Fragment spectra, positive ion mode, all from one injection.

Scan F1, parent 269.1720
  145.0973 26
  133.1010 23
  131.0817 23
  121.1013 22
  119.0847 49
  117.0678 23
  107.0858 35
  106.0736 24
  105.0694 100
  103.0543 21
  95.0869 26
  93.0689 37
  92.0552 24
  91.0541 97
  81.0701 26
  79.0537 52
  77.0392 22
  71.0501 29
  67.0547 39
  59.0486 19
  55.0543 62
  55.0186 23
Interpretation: Level 3: related to the [M+H]+ ion of 3-methylidene-4-[(E)-3-methyl-4-(4-methyl-5-oxooxolan-2-yl)but-2-enyl]oxolan-2-one, C=C1C(=O)OCC1CC=C(C)CC1CC(C)C(=O)O1, with +H4 (+4.0313 Da). (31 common, 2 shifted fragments) Ion C15H25O4+, neutral C15H24O4. Suggests four more hydrogens. The formula is firmer than the structure. Observed at 11.0 min.
Peak assignments: 119.0847 C9H11+; 117.0678 C9H9+; 107.0858 C8H11+; 105.0694 C8H9+; 103.0543 C8H7+; 93.0689 C7H9+; 91.0541 C7H7+; 81.0701 C6H9+; 79.0537 C6H7+; 71.0501 C4H7O+; 67.0547 C5H7+; 55.0543 C4H7+

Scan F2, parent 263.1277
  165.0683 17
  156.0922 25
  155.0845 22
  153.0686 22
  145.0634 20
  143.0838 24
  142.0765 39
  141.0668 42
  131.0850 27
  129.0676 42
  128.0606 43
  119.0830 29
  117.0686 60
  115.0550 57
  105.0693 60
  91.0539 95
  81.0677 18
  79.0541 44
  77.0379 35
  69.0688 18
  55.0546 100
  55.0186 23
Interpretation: Likely formula C15H18O4 ([M+H]+, ion C15H19O4+). Observed at 10.9 min.
Peak assignments: 165.0683 C13H9+ (C2H10O4 lost); 155.0845 C12H11+; 153.0686 C12H9+; 145.0634 C10H9O+; 143.0838 C11H11+; 117.0686 C9H9+; 115.0550 C9H7+; 105.0693 C8H9+; 91.0539 C7H7+; 79.0541 C6H7+; 77.0379 C6H5+; 69.0688 C5H9+; 55.0546 C4H7+; 55.0186 C3H3O+

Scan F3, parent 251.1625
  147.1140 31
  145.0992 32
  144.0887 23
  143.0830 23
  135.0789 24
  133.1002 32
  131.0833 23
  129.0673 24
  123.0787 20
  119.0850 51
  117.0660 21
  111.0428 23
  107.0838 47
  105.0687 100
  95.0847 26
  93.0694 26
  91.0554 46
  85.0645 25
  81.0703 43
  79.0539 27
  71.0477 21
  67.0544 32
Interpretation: Likely formula C15H22O3 ([M+H]+, ion C15H23O3+). Observed at 11.1 min.
Structure candidates for C15H22O3 [M+H]+, most likely first: CC1CC=C2C1CC1(O)C(=O)CC2(C)C1(C)CO, p=0.09; Carabrone, C=C1C(=O)OC2CC3(C)C(CCC(C)O)C3CC12, p=0.06; something else, p=0.85
Peak assignments: 135.0789 C9H11O+; 123.0787 C8H11O+; 119.0850 C9H11+; 111.0428 C6H7O2+; 107.0838 C8H11+; 105.0687 C8H9+; 95.0847 C7H11+; 93.0694 C7H9+; 85.0645 C5H9O+; 81.0703 C6H9+; 79.0539 C6H7+; 71.0477 C4H7O+; 67.0544 C5H7+

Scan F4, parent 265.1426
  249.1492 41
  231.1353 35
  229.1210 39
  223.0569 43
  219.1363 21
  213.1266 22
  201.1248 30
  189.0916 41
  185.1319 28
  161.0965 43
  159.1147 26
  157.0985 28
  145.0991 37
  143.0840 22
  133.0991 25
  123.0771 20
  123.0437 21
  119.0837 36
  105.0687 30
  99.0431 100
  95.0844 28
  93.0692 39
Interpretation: Ion formula C15H21O4+; adduct and structure open. Observed at 11.0 min.
Structure candidates, most likely first: artemisinin, CC1CCC2C(C)C(=O)OC3OC4(C)CCC1C32OO4 as [M+H-H2O]+, p=0.12; C=C1C(=O)OCC1CC=C(C)CC1CC(C)C(=O)O1 as [M+H]+, p=0.03; something else, p=0.85
Peak assignments: 229.1210 C15H17O2+ (2 H2O lost); 219.1363 C14H19O2+ (CH2O2 lost); 201.1248 C14H17O+ (CH2O2 + H2O lost); 189.0916 C12H13O2+ (C3H8O2 lost); 185.1319 C14H17+ (CH4O4 lost); 161.0965 C11H13O+; 159.1147 C12H15+; 143.0840 C11H11+; 123.0437 C7H7O2+; 119.0837 C9H11+; 105.0687 C8H9+; 99.0431 C5H7O2+; 95.0844 C7H11+; 93.0692 C7H9+

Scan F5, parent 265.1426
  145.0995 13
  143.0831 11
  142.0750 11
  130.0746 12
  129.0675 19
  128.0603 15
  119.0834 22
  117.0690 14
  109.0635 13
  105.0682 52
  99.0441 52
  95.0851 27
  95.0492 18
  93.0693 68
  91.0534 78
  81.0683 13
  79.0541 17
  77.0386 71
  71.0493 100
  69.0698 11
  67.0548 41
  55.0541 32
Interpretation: Likely formula C15H20O4 ([M+H]+, ion C15H21O4+). Observed at 10.8 min.
Structure candidates for C15H20O4 [M+H]+, most likely first: C=C1C(=O)OCC1CC=C(C)CC1CC(C)C(=O)O1, p=0.14; something else, p=0.86
Peak assignments: 119.0834 C9H11+; 117.0690 C9H9+; 109.0635 C7H9O+; 105.0682 C8H9+; 99.0441 C5H7O2+; 95.0851 C7H11+; 95.0492 C6H7O+; 93.0693 C7H9+; 91.0534 C7H7+; 81.0683 C6H9+; 79.0541 C6H7+; 77.0386 C6H5+; 71.0493 C4H7O+; 69.0698 C5H9+; 67.0548 C5H7+; 55.0541 C4H7+

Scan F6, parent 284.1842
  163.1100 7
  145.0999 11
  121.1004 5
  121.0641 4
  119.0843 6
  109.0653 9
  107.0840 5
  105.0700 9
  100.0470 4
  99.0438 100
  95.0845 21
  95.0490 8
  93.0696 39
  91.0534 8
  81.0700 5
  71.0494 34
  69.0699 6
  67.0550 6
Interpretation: Likely formula C15H22O4 ([M+NH4]+, ion C15H26NO4+). Observed at 10.9 min.
Peak assignments: 163.1100 C11H15O+; 121.0641 C8H9O+; 119.0843 C9H11+; 109.0653 C7H9O+; 107.0840 C8H11+; 105.0700 C8H9+; 99.0438 C5H7O2+; 95.0845 C7H11+; 95.0490 C6H7O+; 93.0696 C7H9+; 91.0534 C7H7+; 81.0700 C6H9+; 71.0494 C4H7O+; 69.0699 C5H9+; 67.0550 C5H7+

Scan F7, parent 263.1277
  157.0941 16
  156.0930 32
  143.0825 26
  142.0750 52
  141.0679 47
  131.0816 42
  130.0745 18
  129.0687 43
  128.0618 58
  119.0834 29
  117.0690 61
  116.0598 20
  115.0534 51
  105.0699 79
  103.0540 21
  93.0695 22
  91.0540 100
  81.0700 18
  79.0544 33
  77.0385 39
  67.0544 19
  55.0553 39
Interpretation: Likely formula C15H18O4 ([M+H]+, ion C15H19O4+). Observed at 11.1 min.
Peak assignments: 141.0679 C11H9+; 119.0834 C9H11+; 117.0690 C9H9+; 115.0534 C9H7+; 105.0699 C8H9+; 103.0540 C8H7+; 93.0695 C7H9+; 91.0540 C7H7+; 81.0700 C6H9+; 79.0544 C6H7+; 77.0385 C6H5+; 67.0544 C5H7+; 55.0553 C4H7+

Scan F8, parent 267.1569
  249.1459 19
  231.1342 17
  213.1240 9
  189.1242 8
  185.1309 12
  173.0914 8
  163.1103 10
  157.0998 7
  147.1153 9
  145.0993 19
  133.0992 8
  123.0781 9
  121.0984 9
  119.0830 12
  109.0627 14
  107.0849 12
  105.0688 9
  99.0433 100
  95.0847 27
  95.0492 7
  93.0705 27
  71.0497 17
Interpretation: Ion formula C15H23O4+; adduct and structure open. Observed at 11.0 min.
Peak assignments: 249.1459 C15H21O3+ (H2O lost); 185.1309 C14H17+ (CH6O4 lost); 163.1103 C11H15O+; 157.0998 C12H13+; 147.1153 C11H15+; 107.0849 C8H11+; 105.0688 C8H9+; 99.0433 C5H7O2+; 95.0847 C7H11+; 95.0492 C6H7O+; 93.0705 C7H9+; 71.0497 C4H7O+

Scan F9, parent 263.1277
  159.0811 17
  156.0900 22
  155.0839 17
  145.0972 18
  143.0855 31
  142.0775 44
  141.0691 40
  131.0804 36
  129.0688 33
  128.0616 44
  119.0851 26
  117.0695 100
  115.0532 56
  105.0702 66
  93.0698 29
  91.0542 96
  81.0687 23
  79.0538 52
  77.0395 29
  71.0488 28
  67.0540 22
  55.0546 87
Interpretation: Likely formula C15H18O4 ([M+H]+, ion C15H19O4+). Observed at 11.0 min.
Peak assignments: 159.0811 C11H11O+; 155.0839 C12H11+; 143.0855 C11H11+; 141.0691 C11H9+; 119.0851 C9H11+; 117.0695 C9H9+; 115.0532 C9H7+; 105.0702 C8H9+; 93.0698 C7H9+; 91.0542 C7H7+; 81.0687 C6H9+; 79.0538 C6H7+; 77.0395 C6H5+; 71.0488 C4H7O+; 67.0540 C5H7+; 55.0546 C4H7+

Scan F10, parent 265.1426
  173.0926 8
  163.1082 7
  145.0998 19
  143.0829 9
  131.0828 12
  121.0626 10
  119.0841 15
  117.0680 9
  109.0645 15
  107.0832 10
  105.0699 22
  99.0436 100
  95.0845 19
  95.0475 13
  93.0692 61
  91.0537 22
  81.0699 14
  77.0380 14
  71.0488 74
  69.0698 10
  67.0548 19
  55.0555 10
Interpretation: Likely formula C15H20O4 ([M+H]+, ion C15H21O4+). Observed at 10.8 min.
Peak assignments: 119.0841 C9H11+; 117.0680 C9H9+; 109.0645 C7H9O+; 105.0699 C8H9+; 99.0436 C5H7O2+; 95.0845 C7H11+; 95.0475 C6H7O+; 93.0692 C7H9+; 91.0537 C7H7+; 81.0699 C6H9+; 77.0380 C6H5+; 71.0488 C4H7O+; 69.0698 C5H9+; 67.0548 C5H7+

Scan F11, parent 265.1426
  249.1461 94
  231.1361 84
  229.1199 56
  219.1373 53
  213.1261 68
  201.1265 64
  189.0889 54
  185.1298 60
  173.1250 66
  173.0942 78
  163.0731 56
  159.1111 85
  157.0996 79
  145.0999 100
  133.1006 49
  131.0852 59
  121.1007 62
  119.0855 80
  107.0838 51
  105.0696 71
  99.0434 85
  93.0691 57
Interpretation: Ion formula C15H21O4+; adduct and structure open. Class: Prenol lipids. Observed at 11.1 min.
Peak assignments: 229.1199 C15H17O2+ (2 H2O lost); 219.1373 C14H19O2+ (CH2O2 lost); 201.1265 C14H17O+ (CH2O2 + H2O lost); 189.0889 C12H13O2+ (C3H8O2 lost); 185.1298 C14H17+ (CH4O4 lost); 173.0942 C12H13O+ (C3H8O3 lost); 163.0731 C10H11O2+; 157.0996 C12H13+; 119.0855 C9H11+; 107.0838 C8H11+; 105.0696 C8H9+; 99.0434 C5H7O2+; 93.0691 C7H9+

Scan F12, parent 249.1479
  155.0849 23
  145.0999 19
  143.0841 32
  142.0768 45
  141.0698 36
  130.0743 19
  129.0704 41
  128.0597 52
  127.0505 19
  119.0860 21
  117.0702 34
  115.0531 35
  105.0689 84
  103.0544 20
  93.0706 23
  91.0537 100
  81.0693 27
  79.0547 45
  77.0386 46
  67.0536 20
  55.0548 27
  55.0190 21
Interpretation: Likely formula C15H20O3 ([M+H]+, ion C15H21O3+). Class: Prenol lipids. Observed at 11.2 min.
Peak assignments: 155.0849 C12H11+ (C3H10O3 lost); 143.0841 C11H11+; 119.0860 C9H11+; 117.0702 C9H9+; 115.0531 C9H7+; 105.0689 C8H9+; 103.0544 C8H7+; 93.0706 C7H9+; 91.0537 C7H7+; 81.0693 C6H9+; 79.0547 C6H7+; 77.0386 C6H5+; 67.0536 C5H7+; 55.0548 C4H7+; 55.0190 C3H3O+

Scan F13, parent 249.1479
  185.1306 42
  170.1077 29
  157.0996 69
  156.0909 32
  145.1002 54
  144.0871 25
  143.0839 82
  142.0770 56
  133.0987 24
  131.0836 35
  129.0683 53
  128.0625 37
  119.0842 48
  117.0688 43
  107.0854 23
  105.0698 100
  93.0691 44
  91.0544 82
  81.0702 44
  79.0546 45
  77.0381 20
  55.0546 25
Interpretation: Ion formula C15H21O3+; adduct and structure open. Class: Prenol lipids. Observed at 11.0 min.
Peak assignments: 185.1306 C14H17+ (CH2O2 + H2O lost); 157.0996 C12H13+ (C3H8O3 lost); 143.0839 C11H11+; 119.0842 C9H11+; 117.0688 C9H9+; 107.0854 C8H11+; 105.0698 C8H9+; 93.0691 C7H9+; 91.0544 C7H7+; 81.0702 C6H9+; 79.0546 C6H7+; 77.0381 C6H5+; 55.0546 C4H7+

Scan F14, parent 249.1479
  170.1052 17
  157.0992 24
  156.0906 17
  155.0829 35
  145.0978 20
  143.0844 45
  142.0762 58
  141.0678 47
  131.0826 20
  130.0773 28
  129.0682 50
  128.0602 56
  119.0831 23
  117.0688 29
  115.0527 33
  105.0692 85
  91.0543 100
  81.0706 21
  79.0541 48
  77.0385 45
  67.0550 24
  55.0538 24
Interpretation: Ion formula C15H21O3+; adduct and structure open. Observed at 11.0 min.
Peak assignments: 157.0992 C12H13+ (C3H8O3 lost); 143.0844 C11H11+; 117.0688 C9H9+; 115.0527 C9H7+; 105.0692 C8H9+; 91.0543 C7H7+; 81.0706 C6H9+; 79.0541 C6H7+; 77.0385 C6H5+; 67.0550 C5H7+; 55.0538 C4H7+

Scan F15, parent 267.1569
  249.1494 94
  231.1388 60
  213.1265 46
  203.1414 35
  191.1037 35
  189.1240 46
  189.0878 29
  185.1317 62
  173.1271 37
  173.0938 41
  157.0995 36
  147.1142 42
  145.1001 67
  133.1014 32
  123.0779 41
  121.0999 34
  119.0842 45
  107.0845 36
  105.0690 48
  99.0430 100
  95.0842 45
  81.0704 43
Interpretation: Ion formula C15H23O4+; adduct and structure open. Observed at 11.1 min.
Peak assignments: 249.1494 C15H21O3+ (H2O lost); 231.1388 C15H19O2+ (2 H2O lost); 213.1265 C15H17O+ (3 H2O lost); 203.1414 C14H19O+ (CH2O2 + H2O lost); 185.1317 C14H17+ (CH6O4 lost); 173.0938 C12H13O+ (C3H10O3 lost); 157.0995 C12H13+; 119.0842 C9H11+; 107.0845 C8H11+; 105.0690 C8H9+; 99.0430 C5H7O2+; 95.0842 C7H11+; 81.0704 C6H9+

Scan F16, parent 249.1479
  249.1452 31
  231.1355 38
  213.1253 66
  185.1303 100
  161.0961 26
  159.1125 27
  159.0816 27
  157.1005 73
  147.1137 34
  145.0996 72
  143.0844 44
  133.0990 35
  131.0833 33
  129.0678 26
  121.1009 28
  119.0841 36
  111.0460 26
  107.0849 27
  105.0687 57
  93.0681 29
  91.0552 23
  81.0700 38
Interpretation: Ion formula C15H21O3+; adduct and structure open. Class: Prenol lipids. Observed at 11.2 min.
Peak assignments: 249.1452 precursor; 231.1355 C15H19O2+ (H2O lost); 213.1253 C15H17O+ (2 H2O lost); 185.1303 C14H17+ (CH2O2 + H2O lost); 161.0961 C11H13O+ (C4H8O2 lost); 157.1005 C12H13+ (C3H8O3 lost); 143.0844 C11H11+; 119.0841 C9H11+; 107.0849 C8H11+; 105.0687 C8H9+; 93.0681 C7H9+; 91.0552 C7H7+; 81.0700 C6H9+

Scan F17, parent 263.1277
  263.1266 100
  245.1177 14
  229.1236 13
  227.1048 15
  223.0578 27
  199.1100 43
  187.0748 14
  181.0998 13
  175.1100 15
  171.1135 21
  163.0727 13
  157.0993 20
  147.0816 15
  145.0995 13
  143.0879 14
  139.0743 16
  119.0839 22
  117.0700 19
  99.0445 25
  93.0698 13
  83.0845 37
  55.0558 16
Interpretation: Ion formula C15H19O4+; adduct and structure open. Observed at 10.9 min.
Peak assignments: 263.1266 precursor; 245.1177 C15H17O3+ (H2O lost); 227.1048 C15H15O2+ (2 H2O lost); 199.1100 C14H15O+ (CH2O2 + H2O lost); 187.0748 C12H11O2+ (C3H8O2 lost); 181.0998 C14H13+ (CH6O4 lost); 175.1100 C12H15O+ (C3H4O3 lost); 157.0993 C12H13+; 139.0743 C8H11O2+; 119.0839 C9H11+; 117.0700 C9H9+; 99.0445 C5H7O2+; 93.0698 C7H9+; 83.0845 C6H11+

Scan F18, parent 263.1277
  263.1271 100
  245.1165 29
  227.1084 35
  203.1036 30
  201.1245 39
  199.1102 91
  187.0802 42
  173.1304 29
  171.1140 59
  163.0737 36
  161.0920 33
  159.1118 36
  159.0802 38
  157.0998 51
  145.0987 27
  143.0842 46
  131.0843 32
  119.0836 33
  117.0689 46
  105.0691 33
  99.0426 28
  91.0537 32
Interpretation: Ion formula C15H19O4+; adduct and structure open. Observed at 11.1 min.
Peak assignments: 263.1271 precursor; 245.1165 C15H17O3+ (H2O lost); 201.1245 C14H17O+ (CH2O3 lost); 199.1102 C14H15O+ (CH2O2 + H2O lost); 173.1304 C13H17+ (C2H2O4 lost); 163.0737 C10H11O2+; 159.0802 C11H11O+; 157.0998 C12H13+; 143.0842 C11H11+; 119.0836 C9H11+; 117.0689 C9H9+; 105.0691 C8H9+; 99.0426 C5H7O2+; 91.0537 C7H7+

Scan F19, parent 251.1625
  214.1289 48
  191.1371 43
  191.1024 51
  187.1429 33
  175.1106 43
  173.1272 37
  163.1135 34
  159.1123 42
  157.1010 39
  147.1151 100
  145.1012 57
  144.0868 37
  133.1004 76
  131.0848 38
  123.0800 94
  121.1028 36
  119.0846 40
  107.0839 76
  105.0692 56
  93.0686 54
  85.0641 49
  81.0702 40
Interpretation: Likely formula C15H22O3 ([M+H]+, ion C15H23O3+). Observed at 11.1 min.
Peak assignments: 175.1106 C12H15O+ (C3H8O2 lost); 157.1010 C12H13+ (C3H10O3 lost); 147.1151 C11H15+; 123.0800 C8H11O+; 119.0846 C9H11+; 107.0839 C8H11+; 105.0692 C8H9+; 93.0686 C7H9+; 85.0641 C5H9O+; 81.0702 C6H9+

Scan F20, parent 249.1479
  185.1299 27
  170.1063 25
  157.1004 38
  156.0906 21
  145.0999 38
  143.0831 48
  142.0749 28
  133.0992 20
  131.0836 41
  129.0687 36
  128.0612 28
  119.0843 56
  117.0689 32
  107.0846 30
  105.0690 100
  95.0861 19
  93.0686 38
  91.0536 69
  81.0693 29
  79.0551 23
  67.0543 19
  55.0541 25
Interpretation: Ion formula C15H21O3+; adduct and structure open. Observed at 11.2 min.
Peak assignments: 185.1299 C14H17+ (CH2O2 + H2O lost); 157.1004 C12H13+ (C3H8O3 lost); 119.0843 C9H11+; 117.0689 C9H9+; 107.0846 C8H11+; 105.0690 C8H9+; 95.0861 C7H11+; 93.0686 C7H9+; 91.0536 C7H7+; 81.0693 C6H9+; 79.0551 C6H7+; 67.0543 C5H7+; 55.0541 C4H7+

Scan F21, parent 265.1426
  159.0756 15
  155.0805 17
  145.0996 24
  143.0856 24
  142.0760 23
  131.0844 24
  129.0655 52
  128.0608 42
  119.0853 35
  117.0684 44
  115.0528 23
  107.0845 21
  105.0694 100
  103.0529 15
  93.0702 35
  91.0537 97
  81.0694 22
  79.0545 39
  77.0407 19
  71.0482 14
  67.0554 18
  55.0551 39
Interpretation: Likely formula C15H20O4 ([M+H]+, ion C15H21O4+). Observed at 11.1 min.
Structure candidates for C15H20O4 [M+H]+, most likely first: C=C1C(=O)OCC1CC=C(C)CC1CC(C)C(=O)O1, p=0.28; something else, p=0.72
Peak assignments: 143.0856 C11H11+; 119.0853 C9H11+; 117.0684 C9H9+; 115.0528 C9H7+; 107.0845 C8H11+; 105.0694 C8H9+; 103.0529 C8H7+; 93.0702 C7H9+; 91.0537 C7H7+; 81.0694 C6H9+; 79.0545 C6H7+; 71.0482 C4H7O+; 67.0554 C5H7+; 55.0551 C4H7+

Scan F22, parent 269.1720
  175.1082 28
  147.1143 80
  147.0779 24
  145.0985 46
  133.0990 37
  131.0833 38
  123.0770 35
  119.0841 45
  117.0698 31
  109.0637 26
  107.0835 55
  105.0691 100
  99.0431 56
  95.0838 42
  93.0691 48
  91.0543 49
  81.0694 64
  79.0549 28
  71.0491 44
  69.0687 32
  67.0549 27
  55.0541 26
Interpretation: Likely formula C15H24O4 ([M+H]+, ion C15H25O4+). Observed at 11.0 min.
Peak assignments: 119.0841 C9H11+; 117.0698 C9H9+; 109.0637 C7H9O+; 107.0835 C8H11+; 105.0691 C8H9+; 99.0431 C5H7O2+; 95.0838 C7H11+; 93.0691 C7H9+; 91.0543 C7H7+; 81.0694 C6H9+; 79.0549 C6H7+; 71.0491 C4H7O+; 69.0687 C5H9+; 67.0549 C5H7+; 55.0541 C4H7+

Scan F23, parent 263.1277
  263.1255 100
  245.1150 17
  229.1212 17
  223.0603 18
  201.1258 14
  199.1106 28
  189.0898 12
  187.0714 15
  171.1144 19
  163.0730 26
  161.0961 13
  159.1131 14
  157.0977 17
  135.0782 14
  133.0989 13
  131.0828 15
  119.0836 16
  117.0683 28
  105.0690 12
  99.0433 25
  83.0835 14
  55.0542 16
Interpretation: Ion formula C15H19O4+; adduct and structure open. Observed at 11.0 min.
Peak assignments: 263.1255 precursor; 245.1150 C15H17O3+ (H2O lost); 201.1258 C14H17O+ (CH2O3 lost); 199.1106 C14H15O+ (CH2O2 + H2O lost); 189.0898 C12H13O2+ (C3H6O2 lost); 171.1144 C13H15+ (C2H4O4 lost); 163.0730 C10H11O2+; 161.0961 C11H13O+; 135.0782 C9H11O+; 119.0836 C9H11+; 117.0683 C9H9+; 105.0690 C8H9+; 99.0433 C5H7O2+; 55.0542 C4H7+

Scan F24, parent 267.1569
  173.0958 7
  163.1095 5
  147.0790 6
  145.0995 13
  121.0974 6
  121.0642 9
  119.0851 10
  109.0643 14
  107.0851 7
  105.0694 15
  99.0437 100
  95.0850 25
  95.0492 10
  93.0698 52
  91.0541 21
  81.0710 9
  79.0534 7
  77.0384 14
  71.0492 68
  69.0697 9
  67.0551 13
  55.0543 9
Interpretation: Likely formula C15H22O4 ([M+H]+, ion C15H23O4+). Observed at 10.9 min.
Peak assignments: 173.0958 C12H13O+ (C3H10O3 lost); 163.1095 C11H15O+; 147.0790 C10H11O+; 121.0642 C8H9O+; 119.0851 C9H11+; 109.0643 C7H9O+; 107.0851 C8H11+; 105.0694 C8H9+; 99.0437 C5H7O2+; 95.0850 C7H11+; 95.0492 C6H7O+; 93.0698 C7H9+; 91.0541 C7H7+; 81.0710 C6H9+; 79.0534 C6H7+; 77.0384 C6H5+; 71.0492 C4H7O+; 69.0697 C5H9+; 67.0551 C5H7+; 55.0543 C4H7+

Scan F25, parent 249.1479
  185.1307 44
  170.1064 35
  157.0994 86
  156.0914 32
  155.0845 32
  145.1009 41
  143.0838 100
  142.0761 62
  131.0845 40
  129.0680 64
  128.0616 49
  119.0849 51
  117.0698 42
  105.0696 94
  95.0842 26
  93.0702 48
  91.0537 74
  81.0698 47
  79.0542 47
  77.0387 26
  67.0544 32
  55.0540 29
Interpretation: Ion formula C15H21O3+; adduct and structure open. Class: Prenol lipids. Observed at 11.1 min.
Peak assignments: 185.1307 C14H17+ (CH2O2 + H2O lost); 157.0994 C12H13+ (C3H8O3 lost); 155.0845 C12H11+ (C3H10O3 lost); 143.0838 C11H11+; 119.0849 C9H11+; 117.0698 C9H9+; 105.0696 C8H9+; 95.0842 C7H11+; 93.0702 C7H9+; 91.0537 C7H7+; 81.0698 C6H9+; 79.0542 C6H7+; 77.0387 C6H5+; 67.0544 C5H7+; 55.0540 C4H7+

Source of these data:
Organism: Sarcandra hainanensis
MS platform: 6520B Q-TOF LC/MS
Study design: UPLC-MS/MS profiling of a Sarcandra hainanensis plant extract to discover lindenane sesquiterpenoids. Runs differ only by the precursor m/z range acquired; there is no comparison between experimental groups.
Preparation in this study: Plant extract analysed by UPLC-MS/MS on an Agilent 6520B Q-TOF in positive mode, with separate acquisitions for precursor ranges 200-400, 400-600 and 600-1000.
Material: plant extract
Title: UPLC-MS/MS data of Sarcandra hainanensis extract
